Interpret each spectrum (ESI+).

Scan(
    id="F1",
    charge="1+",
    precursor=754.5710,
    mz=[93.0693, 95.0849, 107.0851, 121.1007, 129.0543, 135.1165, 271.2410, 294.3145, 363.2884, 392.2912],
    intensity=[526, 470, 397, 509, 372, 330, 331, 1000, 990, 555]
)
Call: Composition C43H81NO7P+; not identified further. Class: Glycerophospholipids. Estimated probability 1.00. RT 60.8 min.
Peak formulas, by exact mass: m/z 392.2912 C20H43NO4P+; m/z 363.2884 C23H39O3+; m/z 294.3145 C20H40N+; m/z 271.2410 C20H31+; m/z 135.1165 C10H15+; m/z 129.0543 C6H9O3+; m/z 121.1007 C9H13+; m/z 107.0851 C8H11+; m/z 95.0849 C7H11+; m/z 93.0693 C7H9+

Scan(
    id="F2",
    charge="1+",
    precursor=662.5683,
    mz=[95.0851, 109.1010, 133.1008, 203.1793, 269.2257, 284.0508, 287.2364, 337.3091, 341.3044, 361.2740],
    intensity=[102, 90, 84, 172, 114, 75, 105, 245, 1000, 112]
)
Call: Tentative: DG 18:0_20:4 (C41H72O5, [M+NH4]+). Chain lengths come from the fragments; sn-positions and double-bond positions are open. (diacylglycerol). RT 62.4 min.
Peak formulas, by exact mass: m/z 361.2740 C23H37O3+; m/z 341.3044 C21H41O3+; m/z 287.2364 C20H31O+; m/z 269.2257 C20H29+; m/z 203.1793 C15H23+; m/z 133.1008 C10H13+; m/z 109.1010 C8H13+; m/z 95.0851 C7H11+

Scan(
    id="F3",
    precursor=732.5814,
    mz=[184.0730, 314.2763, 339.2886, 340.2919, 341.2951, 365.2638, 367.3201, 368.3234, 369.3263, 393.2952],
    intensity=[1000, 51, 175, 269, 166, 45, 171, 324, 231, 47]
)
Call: Unknown. RT 61.1 min.

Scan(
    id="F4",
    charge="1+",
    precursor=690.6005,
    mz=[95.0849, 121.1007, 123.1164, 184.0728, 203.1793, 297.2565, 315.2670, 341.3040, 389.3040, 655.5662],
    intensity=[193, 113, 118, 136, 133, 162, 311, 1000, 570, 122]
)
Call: Head-group and chain ions give diacylglycerol: DG 18:0_22:4, C43H76O5, [M+NH4]+. RT 64.2 min.
Peak formulas, by exact mass: m/z 655.5662 C43H75O4+; m/z 389.3040 C25H41O3+; m/z 341.3040 C21H41O3+; m/z 315.2670 C22H35O+; m/z 297.2565 C22H33+; m/z 203.1793 C15H23+; m/z 123.1164 C9H15+; m/z 121.1007 C9H13+; m/z 95.0849 C7H11+

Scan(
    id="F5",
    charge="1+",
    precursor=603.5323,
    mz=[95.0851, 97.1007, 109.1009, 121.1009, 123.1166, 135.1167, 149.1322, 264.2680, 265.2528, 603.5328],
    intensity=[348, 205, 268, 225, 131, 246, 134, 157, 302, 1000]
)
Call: C39H71O4+; most likely C39H72O5 as [M+H-H2O]+. No structure assigned. Class: Glycerolipids. Estimated probability 0.95. RT 62.4 min.
Peak formulas, by exact mass: m/z 603.5328 precursor; m/z 265.2528 C18H33O+; m/z 149.1322 C11H17+; m/z 135.1167 C10H15+; m/z 123.1166 C9H15+; m/z 121.1009 C9H13+; m/z 109.1009 C8H13+; m/z 97.1007 C7H13+; m/z 95.0851 C7H11+

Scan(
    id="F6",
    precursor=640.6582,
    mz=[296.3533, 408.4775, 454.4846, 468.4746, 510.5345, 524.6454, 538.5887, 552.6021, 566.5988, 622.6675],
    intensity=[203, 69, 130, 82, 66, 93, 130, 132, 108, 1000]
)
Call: Unassigned. RT 63.6 min.

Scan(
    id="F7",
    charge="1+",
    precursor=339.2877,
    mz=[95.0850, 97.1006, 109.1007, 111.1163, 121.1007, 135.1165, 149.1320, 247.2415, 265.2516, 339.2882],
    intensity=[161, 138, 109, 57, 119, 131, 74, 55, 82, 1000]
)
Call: Composition C21H39O3+; not identified further. Estimated probability 1.00. RT 62.3 min.
Peak formulas, by exact mass: m/z 339.2882 precursor; m/z 265.2516 C18H33O+; m/z 247.2415 C18H31+; m/z 149.1320 C11H17+; m/z 135.1165 C10H15+; m/z 121.1007 C9H13+; m/z 111.1163 C8H15+; m/z 109.1007 C8H13+; m/z 97.1006 C7H13+; m/z 95.0850 C7H11+

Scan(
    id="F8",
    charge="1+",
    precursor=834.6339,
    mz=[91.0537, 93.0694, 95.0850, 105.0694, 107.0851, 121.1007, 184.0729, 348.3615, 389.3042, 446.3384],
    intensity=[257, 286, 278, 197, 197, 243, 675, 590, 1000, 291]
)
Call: Composition C49H89NO7P+; not identified further. Class: Glycerophospholipids. Estimated probability 0.98. RT 63.5 min.
Peak formulas, by exact mass: m/z 389.3042 C25H41O3+; m/z 348.3615 C24H46N+; m/z 184.0729 C5H15NO4P+; m/z 121.1007 C9H13+; m/z 107.0851 C8H11+; m/z 105.0694 C8H9+; m/z 95.0850 C7H11+; m/z 93.0694 C7H9+; m/z 91.0537 C7H7+

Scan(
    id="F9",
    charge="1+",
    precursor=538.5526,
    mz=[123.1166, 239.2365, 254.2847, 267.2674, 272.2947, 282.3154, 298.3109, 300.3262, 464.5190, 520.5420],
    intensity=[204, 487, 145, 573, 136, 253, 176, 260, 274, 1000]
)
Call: C35H72NO2+; most likely C35H71NO2 as [M+H]+. No structure assigned. Estimated probability 0.85. RT 63.3 min.
Chance of each structure for C35H71NO2 [M+H]+: 2-(heptadecylamino)octadec-4-ene-1,3-diol, CCCCCCCCCCCCCC=CC(O)C(CO)NCCCCCCCCCCCCCCCCC (0.14); something else (0.86)
Peak formulas, by exact mass: m/z 520.5420 C35H70NO+; m/z 464.5190 C32H66N+; m/z 300.3262 C19H42NO+; m/z 282.3154 C19H40N+; m/z 272.2947 C17H38NO+; m/z 267.2674 C18H35O+; m/z 239.2365 C16H31O+; m/z 123.1166 C9H15+

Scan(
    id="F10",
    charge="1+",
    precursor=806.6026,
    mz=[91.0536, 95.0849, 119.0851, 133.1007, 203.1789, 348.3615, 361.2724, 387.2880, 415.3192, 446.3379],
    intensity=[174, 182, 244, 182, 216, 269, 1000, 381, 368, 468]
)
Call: Composition C47H85NO7P+; not identified further. Class: Glycerophospholipids. Estimated probability 0.97. RT 61.9 min.
Peak formulas, by exact mass: m/z 446.3379 C24H49NO4P+; m/z 415.3192 C27H43O3+; m/z 387.2880 C25H39O3+; m/z 361.2724 C23H37O3+; m/z 348.3615 C24H46N+; m/z 203.1789 C15H23+; m/z 133.1007 C10H13+; m/z 119.0851 C9H11+; m/z 95.0849 C7H11+; m/z 91.0536 C7H7+

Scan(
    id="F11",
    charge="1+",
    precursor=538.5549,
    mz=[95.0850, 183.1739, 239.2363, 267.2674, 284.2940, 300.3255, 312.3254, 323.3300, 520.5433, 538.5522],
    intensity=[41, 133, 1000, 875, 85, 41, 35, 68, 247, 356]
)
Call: C35H72NO2+; most likely C35H71NO2 as [M+H]+. No structure assigned. Estimated probability 0.77. RT 60.9 min.
Peak formulas, by exact mass: m/z 538.5522 precursor; m/z 520.5433 C35H70NO+; m/z 323.3300 C22H43O+; m/z 300.3255 C19H42NO+; m/z 284.2940 C18H38NO+; m/z 267.2674 C18H35O+; m/z 239.2363 C16H31O+; m/z 183.1739 C12H23O+; m/z 95.0850 C7H11+

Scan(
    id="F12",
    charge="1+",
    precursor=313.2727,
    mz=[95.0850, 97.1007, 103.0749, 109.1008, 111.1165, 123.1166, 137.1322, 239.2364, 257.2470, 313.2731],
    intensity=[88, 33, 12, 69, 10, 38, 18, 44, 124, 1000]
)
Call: Composition C19H37O3+; not identified further. Estimated probability 1.00. RT 62.0 min.
Peak formulas, by exact mass: m/z 313.2731 precursor; m/z 257.2470 C16H33O2+; m/z 239.2364 C16H31O+; m/z 137.1322 C10H17+; m/z 123.1166 C9H15+; m/z 111.1165 C8H15+; m/z 109.1008 C8H13+; m/z 103.0749 C5H11O2+; m/z 97.1007 C7H13+; m/z 95.0850 C7H11+

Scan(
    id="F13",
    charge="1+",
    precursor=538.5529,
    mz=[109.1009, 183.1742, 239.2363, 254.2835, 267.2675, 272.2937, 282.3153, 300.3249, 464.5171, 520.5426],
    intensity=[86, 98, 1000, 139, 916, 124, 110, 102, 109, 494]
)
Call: C35H72NO2+; most likely C35H71NO2 as [M+H]+. No structure assigned. Estimated probability 0.74. RT 62.2 min.
Peak formulas, by exact mass: m/z 520.5426 C35H70NO+; m/z 464.5171 C32H66N+; m/z 300.3249 C19H42NO+; m/z 282.3153 C19H40N+; m/z 272.2937 C17H38NO+; m/z 267.2675 C18H35O+; m/z 254.2835 C17H36N+; m/z 239.2363 C16H31O+; m/z 183.1742 C12H23O+; m/z 109.1009 C8H13+

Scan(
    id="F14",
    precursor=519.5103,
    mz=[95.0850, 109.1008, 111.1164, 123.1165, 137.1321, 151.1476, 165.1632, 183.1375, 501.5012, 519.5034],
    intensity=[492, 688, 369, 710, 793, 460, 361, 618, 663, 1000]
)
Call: No annotation. RT 61.5 min.

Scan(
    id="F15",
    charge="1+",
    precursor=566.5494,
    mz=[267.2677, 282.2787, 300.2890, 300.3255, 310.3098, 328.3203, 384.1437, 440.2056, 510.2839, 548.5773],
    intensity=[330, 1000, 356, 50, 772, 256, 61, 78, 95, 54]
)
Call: C36H72NO3+; most likely C36H71NO3 as [M+H]+. No structure assigned. Class: Fatty Acyls. Estimated probability 0.96. RT 62.5 min.
Chance of each structure for C36H71NO3 [M+H]+: N-hexadecanoyl-N-(2-hydroxyethyl)octadecanamide, CCCCCCCCCCCCCCCCCC(=O)N(CCO)C(=O)CCCCCCCCCCCCCCC (0.06); CCCCCCCCCCCCCCCCCC(=O)NCCOC(=O)CCCCCCCCCCCCCCC (in silico) (0.03); CCCCCCCCCCCCCCCCCC(=O)OCCNC(=O)CCCCCCCCCCCCCCC (in silico) (0.03); something else (0.88)
Peak formulas, by exact mass: m/z 328.3203 C20H42NO2+; m/z 310.3098 C20H40NO+; m/z 300.3255 C19H42NO+; m/z 300.2890 C18H38NO2+; m/z 282.2787 C18H36NO+; m/z 267.2677 C18H35O+

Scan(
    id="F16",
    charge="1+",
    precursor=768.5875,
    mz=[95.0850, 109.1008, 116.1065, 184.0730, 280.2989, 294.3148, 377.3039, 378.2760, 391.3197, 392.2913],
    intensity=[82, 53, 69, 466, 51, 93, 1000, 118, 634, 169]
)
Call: Composition C44H83NO7P+; not identified further. Class: Glycerophospholipids. Estimated probability 0.98. RT 61.6 min.
Peak formulas, by exact mass: m/z 392.2913 C20H43NO4P+; m/z 391.3197 C25H43O3+; m/z 378.2760 C19H41NO4P+; m/z 377.3039 C24H41O3+; m/z 294.3148 C20H40N+; m/z 280.2989 C19H38N+; m/z 184.0730 C5H15NO4P+; m/z 116.1065 C6H14NO+; m/z 109.1008 C8H13+; m/z 95.0850 C7H11+

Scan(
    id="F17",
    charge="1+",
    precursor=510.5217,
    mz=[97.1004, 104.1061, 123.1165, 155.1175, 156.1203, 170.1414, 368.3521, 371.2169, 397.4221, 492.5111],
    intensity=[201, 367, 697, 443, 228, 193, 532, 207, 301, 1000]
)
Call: Composition C33H68NO2+; not identified further. Estimated probability 0.92. RT 60.2 min.
Peak formulas, by exact mass: m/z 492.5111 C33H66NO+; m/z 368.3521 C23H46NO2+; m/z 123.1165 C9H15+; m/z 104.1061 C5H14NO+; m/z 97.1004 C7H13+

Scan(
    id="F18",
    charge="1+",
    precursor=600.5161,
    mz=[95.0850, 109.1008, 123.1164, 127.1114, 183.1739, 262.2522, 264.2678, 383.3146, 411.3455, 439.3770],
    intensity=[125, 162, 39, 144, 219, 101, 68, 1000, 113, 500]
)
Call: triacylglycerol; TG 32:0; C35H66O6; [M+NH4]+. RT 60.7 min.
Peak formulas, by exact mass: m/z 439.3770 C27H51O4+; m/z 411.3455 C25H47O4+; m/z 383.3146 C23H43O4+; m/z 264.2678 C18H34N+; m/z 262.2522 C18H32N+; m/z 183.1739 C12H23O+; m/z 127.1114 C8H15O+; m/z 109.1008 C8H13+; m/z 95.0850 C7H11+

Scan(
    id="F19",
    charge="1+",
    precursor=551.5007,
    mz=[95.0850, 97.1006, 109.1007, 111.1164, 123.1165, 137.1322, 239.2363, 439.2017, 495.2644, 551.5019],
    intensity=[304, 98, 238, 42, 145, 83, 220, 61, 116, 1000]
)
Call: Composition C35H67O4+; not identified further. Class: Glycerolipids. Estimated probability 1.00. RT 61.9 min.
Peak formulas, by exact mass: m/z 551.5019 precursor; m/z 239.2363 C16H31O+; m/z 137.1322 C10H17+; m/z 123.1165 C9H15+; m/z 111.1164 C8H15+; m/z 109.1007 C8H13+; m/z 97.1006 C7H13+; m/z 95.0850 C7H11+

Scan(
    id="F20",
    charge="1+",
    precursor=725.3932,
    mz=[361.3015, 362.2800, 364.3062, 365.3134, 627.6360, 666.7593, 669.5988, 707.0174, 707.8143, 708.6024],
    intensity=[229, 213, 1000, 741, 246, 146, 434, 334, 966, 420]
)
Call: No annotation. RT 60.6 min.

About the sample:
Species: Homo sapiens
Acquired on: LTQ Orbitrap Velos
Treatment: icMERS-CoV infection
Material: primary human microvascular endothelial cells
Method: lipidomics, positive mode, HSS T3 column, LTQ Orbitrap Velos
Extract: MPLEx chloroform phase (lipids)
Time: 24 h
Title: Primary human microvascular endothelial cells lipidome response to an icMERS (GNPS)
